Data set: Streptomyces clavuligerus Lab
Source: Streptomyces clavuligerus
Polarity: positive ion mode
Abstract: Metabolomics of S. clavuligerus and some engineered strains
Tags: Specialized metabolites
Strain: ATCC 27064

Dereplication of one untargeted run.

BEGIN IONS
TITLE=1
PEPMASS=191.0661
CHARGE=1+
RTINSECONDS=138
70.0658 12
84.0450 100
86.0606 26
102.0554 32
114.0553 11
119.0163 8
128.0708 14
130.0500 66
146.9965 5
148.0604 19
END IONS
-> Ion C6H11N2O5+, likely [M+H]+ of C6H10N2O5; structure open. Class: Carboxylic acids and derivatives. (p = 0.99).
Ranked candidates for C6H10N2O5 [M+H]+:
- N-carbamyl-glutamine, NC(=O)NC(CCC(=O)O)C(=O)O: 0.43
- 2-amino-5-carbamoyloxy-5-oxopentanoic acid, NC(=O)OC(=O)CCC(N)C(=O)O: 0.04
- not listed: 0.53
Fragment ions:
- 70.0658: C4H8N+
- 84.0450: C4H6NO+
- 86.0606: C4H8NO+
- 102.0554: C4H8NO2+
- 114.0553: C5H8NO2+
- 130.0500: C5H8NO3+
- 148.0604: C5H10NO4+

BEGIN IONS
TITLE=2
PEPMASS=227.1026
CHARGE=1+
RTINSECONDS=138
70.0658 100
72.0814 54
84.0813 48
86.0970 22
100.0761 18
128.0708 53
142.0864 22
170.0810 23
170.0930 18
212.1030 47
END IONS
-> The ion is C10H15N2O4+. Class: Carboxylic acids and derivatives. (p = 0.97).
Fragment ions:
- 70.0658: C4H8N+
- 72.0814: C4H10N+
- 84.0813: C5H10N+
- 86.0970: C5H12N+
- 100.0761: C5H10NO+
- 128.0708: C6H10NO2+
- 142.0864: C7H12NO2+
- 170.0810: C8H12NO3+

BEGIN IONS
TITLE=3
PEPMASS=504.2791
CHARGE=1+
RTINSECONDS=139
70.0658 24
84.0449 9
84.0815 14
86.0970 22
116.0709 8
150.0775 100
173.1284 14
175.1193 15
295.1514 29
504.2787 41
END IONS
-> Precursor ion composition C26H36F2N5O3+; no structure assigned.
Fragment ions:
- 70.0658: C4H8N+
- 84.0449: C4H6NO+
- 84.0815: C5H10N+
- 86.0970: C5H12N+
- 116.0709: C5H10NO2+
- 150.0775: C6H8N5+
- 173.1284: C8H17N2O2+
- 175.1193: C6H15N4O2+
- 295.1514: C17H21F2O2+
- 504.2787: precursor

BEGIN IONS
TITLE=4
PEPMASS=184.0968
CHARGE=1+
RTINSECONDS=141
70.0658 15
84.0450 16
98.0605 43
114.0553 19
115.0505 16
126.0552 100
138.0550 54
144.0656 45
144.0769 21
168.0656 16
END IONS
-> The ion is C9H14NO3+. (p = 0.99).
Fragment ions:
- 70.0658: C4H8N+
- 84.0450: C4H6NO+
- 98.0605: C5H8NO+
- 114.0553: C5H8NO2+
- 126.0552: C6H8NO2+
- 138.0550: C7H8NO2+
- 144.0656: C6H10NO3+
- 168.0656: C8H10NO3+

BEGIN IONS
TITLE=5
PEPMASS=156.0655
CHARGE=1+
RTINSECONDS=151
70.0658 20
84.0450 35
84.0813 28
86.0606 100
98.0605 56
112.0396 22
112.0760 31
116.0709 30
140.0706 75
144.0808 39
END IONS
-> The ion is C7H10NO3+. (p = 1.00).
Fragment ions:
- 70.0658: C4H8N+
- 84.0450: C4H6NO+
- 84.0813: C5H10N+
- 86.0606: C4H8NO+
- 98.0605: C5H8NO+
- 112.0396: C5H6NO2+
- 112.0760: C6H10NO+

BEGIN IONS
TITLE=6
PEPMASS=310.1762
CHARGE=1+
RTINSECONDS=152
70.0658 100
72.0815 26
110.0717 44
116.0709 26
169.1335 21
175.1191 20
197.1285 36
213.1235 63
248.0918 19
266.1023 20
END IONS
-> Ion C15H24N3O4+, likely [M+H]+ of C15H23N3O4; structure open. (p = 0.95).
Ranked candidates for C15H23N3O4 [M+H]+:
- Pro-Pro-Pro, O=C(O)C1CCCN1C(=O)C1CCCN1C(=O)C1CCCN1: 0.30
- not listed: 0.70
Fragment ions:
- 70.0658: C4H8N+
- 72.0815: C4H10N+
- 110.0717: C5H8N3+
- 116.0709: C5H10NO2+
- 169.1335: C9H17N2O+
- 197.1285: C10H17N2O2+
- 213.1235: C10H17N2O3+

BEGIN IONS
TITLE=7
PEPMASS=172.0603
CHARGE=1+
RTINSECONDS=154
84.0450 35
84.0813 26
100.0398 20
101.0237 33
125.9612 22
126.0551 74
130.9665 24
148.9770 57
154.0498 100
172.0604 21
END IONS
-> The ion is C7H10NO4+. (p = 1.00).
Fragment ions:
- 84.0450: C4H6NO+
- 84.0813: C5H10N+
- 100.0398: C4H6NO2+
- 101.0237: C4H5O3+
- 126.0551: C6H8NO2+
- 154.0498: C7H8NO3+
- 172.0604: precursor

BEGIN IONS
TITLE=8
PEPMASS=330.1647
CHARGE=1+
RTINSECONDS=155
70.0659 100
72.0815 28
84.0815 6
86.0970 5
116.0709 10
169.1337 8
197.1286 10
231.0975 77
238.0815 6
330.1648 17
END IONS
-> Ion C14H24N3O6+, likely [M+H]+ of C14H23N3O6; structure open. (p = 0.98).
Ranked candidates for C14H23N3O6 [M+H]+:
- Val-Pro-Asp, CC(C)C(N)C(=O)N1CCCC1C(=O)NC(CC(=O)O)C(=O)O: 0.43
- not listed: 0.57
Fragment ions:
- 70.0659: C4H8N+
- 72.0815: C4H10N+
- 84.0815: C5H10N+
- 86.0970: C5H12N+
- 116.0709: C5H10NO2+
- 169.1337: C9H17N2O+
- 197.1286: C10H17N2O2+
- 231.0975: C9H15N2O5+
- 330.1648: precursor

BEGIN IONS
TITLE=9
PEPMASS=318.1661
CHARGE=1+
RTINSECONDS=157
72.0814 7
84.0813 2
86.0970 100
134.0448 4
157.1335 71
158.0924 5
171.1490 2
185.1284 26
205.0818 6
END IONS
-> Ion C13H24N3O6+, likely [M+H]+ of C13H23N3O6; structure open. (p = 1.00).
Fragment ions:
- 72.0814: C4H10N+
- 86.0970: C5H12N+
- 157.1335: C8H17N2O+
- 158.0924: C6H12N3O2+
- 185.1284: C9H17N2O2+
- 205.0818: C7H13N2O5+

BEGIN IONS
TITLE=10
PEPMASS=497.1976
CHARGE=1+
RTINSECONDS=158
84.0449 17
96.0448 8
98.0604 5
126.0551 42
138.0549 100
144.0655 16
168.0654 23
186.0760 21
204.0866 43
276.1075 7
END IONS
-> Neutral formula C19H32N2O13 ([M+H]+); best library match (NAG)(NAM)-None, SMILES CC(=O)NC1C(OC2C(CO)OC(O)C(NC(C)=O)C2OC(C)C(=O)O)OC(CO)C(O)C1O.
Fragment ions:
- 84.0449: C4H6NO+
- 98.0604: C5H8NO+
- 126.0551: C6H8NO2+
- 138.0549: C7H8NO2+
- 144.0655: C6H10NO3+
- 168.0654: C8H10NO3+
- 186.0760: C8H12NO4+
- 204.0866: C8H14NO5+ HexNAc oxonium
- 276.1075: C11H18NO7+

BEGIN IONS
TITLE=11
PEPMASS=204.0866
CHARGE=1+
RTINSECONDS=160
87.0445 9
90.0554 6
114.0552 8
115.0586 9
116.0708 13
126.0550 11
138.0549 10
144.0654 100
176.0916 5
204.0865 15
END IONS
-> The ion is C8H14NO5+. May be an in-source fragment. (p = 1.00) Possibly an in-source product of 10.
Fragment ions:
- 87.0445: C4H7O2+
- 90.0554: C3H8NO2+
- 114.0552: C5H8NO2+
- 116.0708: C5H10NO2+
- 126.0550: C6H8NO2+
- 138.0549: C7H8NO2+
- 144.0654: C6H10NO3+
- 176.0916: C7H14NO4+
- 204.0865: precursor

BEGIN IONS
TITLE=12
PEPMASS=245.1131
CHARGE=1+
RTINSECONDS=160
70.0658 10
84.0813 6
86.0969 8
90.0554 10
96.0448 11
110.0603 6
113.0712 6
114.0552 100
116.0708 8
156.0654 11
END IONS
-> The ion is C10H17N2O5+. (p = 0.99).
Fragment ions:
- 70.0658: C4H8N+
- 84.0813: C5H10N+
- 86.0969: C5H12N+
- 90.0554: C3H8NO2+
- 96.0448: C5H6NO+
- 110.0603: C6H8NO+
- 113.0712: C5H9N2O+
- 114.0552: C5H8NO2+
- 116.0708: C5H10NO2+
- 156.0654: C7H10NO3+

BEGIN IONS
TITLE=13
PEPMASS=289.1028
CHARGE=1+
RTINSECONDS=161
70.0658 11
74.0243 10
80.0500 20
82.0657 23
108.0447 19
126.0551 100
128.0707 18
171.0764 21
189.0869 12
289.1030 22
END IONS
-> Ion C11H17N2O7+, likely [M+H]+ of C11H16N2O7; structure open. (p = 0.93).
Fragment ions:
- 70.0658: C4H8N+
- 74.0243: C2H4NO2+
- 80.0500: C5H6N+
- 82.0657: C5H8N+
- 108.0447: C6H6NO+
- 126.0551: C6H8NO2+
- 128.0707: C6H10NO2+
- 171.0764: C7H11N2O3+
- 189.0869: C7H13N2O4+
- 289.1030: precursor

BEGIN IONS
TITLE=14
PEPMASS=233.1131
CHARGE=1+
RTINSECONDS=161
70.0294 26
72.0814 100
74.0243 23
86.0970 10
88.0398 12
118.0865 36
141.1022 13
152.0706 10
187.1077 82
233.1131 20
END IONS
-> Ion C9H17N2O5+, likely [M+H]+ of C9H16N2O5; structure open. (p = 0.98).
Ranked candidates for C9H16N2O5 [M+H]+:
- CC(C)C(NC(=O)CC(N)C(=O)O)C(=O)O: 0.46
- Aspartyl-Valine, CC(C)C(NC(=O)C(N)CC(=O)O)C(=O)O: 0.17
- not listed: 0.37
Fragment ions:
- 70.0294: C3H4NO+
- 72.0814: C4H10N+
- 74.0243: C2H4NO2+
- 86.0970: C5H12N+
- 88.0398: C3H6NO2+
- 118.0865: C5H12NO2+
- 141.1022: C7H13N2O+
- 152.0706: C8H10NO2+
- 187.1077: C8H15N2O3+
- 233.1131: precursor

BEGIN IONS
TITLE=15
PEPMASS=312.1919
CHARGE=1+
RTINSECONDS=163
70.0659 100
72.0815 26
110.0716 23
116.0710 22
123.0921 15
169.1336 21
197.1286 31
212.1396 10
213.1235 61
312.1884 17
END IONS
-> Val-pro-pro, CC(C)C(N)C(=O)N1CCCC1C(=O)N1CCCC1C(=O)O or a close isomer (C15H25N3O4, [M+H]+). Class: Polypeptides. (p = 0.94).
Ranked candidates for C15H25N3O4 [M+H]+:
- Val-pro-pro, CC(C)C(N)C(=O)N1CCCC1C(=O)N1CCCC1C(=O)O: 0.94
- not listed: 0.06
Fragment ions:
- 70.0659: C4H8N+
- 72.0815: C4H10N+
- 110.0716: C5H8N3+
- 116.0710: C5H10NO2+
- 123.0921: C7H11N2+
- 169.1336: C9H17N2O+
- 197.1286: C10H17N2O2+
- 212.1396: C10H18N3O2+
- 213.1235: C10H17N2O3+

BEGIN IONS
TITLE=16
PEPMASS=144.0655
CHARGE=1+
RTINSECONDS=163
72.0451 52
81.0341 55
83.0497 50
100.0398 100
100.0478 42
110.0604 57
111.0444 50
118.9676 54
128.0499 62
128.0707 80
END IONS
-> The ion is C6H10NO3+. (p = 0.93).
Fragment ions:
- 72.0451: C3H6NO+
- 81.0341: C5H5O+
- 83.0497: C5H7O+
- 100.0398: C4H6NO2+

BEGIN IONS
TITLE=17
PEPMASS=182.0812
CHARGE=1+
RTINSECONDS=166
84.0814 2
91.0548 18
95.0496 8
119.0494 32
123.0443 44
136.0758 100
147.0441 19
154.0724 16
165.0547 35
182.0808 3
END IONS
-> The ion is C9H12NO3+. Class: Carboxylic acids and derivatives. (p = 1.00).
Fragment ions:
- 91.0548: C7H7+
- 95.0496: C6H7O+
- 119.0494: C8H7O+
- 123.0443: C7H7O2+
- 136.0758: C8H10NO+
- 147.0441: C9H7O2+
- 165.0547: C9H9O3+
- 182.0808: precursor

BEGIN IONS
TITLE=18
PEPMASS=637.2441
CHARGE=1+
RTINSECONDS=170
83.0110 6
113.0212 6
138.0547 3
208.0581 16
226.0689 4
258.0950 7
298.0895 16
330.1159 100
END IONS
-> The ion is C24H42N2NaO16+. Class: Organooxygen compounds. (p = 0.96).
Fragment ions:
- 83.0110: C2H4NaO2+
- 113.0212: C3H6NaO3+
- 208.0581: C8H11NNaO4+
- 258.0950: C9H17NNaO6+
- 298.0895: C11H17NNaO7+

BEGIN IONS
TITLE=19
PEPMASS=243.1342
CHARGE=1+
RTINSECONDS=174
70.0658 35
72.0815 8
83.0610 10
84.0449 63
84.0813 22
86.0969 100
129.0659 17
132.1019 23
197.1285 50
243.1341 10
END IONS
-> The ion is C11H19N2O4+. Class: Carboxylic acids and derivatives. (p = 1.00).
Fragment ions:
- 70.0658: C4H8N+
- 72.0815: C4H10N+
- 83.0610: C4H7N2+
- 84.0449: C4H6NO+
- 84.0813: C5H10N+
- 86.0969: C5H12N+
- 129.0659: C5H9N2O2+
- 132.1019: C6H14NO2+
- 197.1285: C10H17N2O2+
- 243.1341: precursor

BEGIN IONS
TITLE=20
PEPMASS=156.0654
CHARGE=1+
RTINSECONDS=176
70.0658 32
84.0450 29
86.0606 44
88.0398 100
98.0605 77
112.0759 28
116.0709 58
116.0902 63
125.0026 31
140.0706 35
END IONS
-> The ion is C7H10NO3+. (p = 1.00).
Fragment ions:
- 70.0658: C4H8N+
- 84.0450: C4H6NO+
- 86.0606: C4H8NO+
- 88.0398: C3H6NO2+
- 98.0605: C5H8NO+
- 112.0759: C6H10NO+
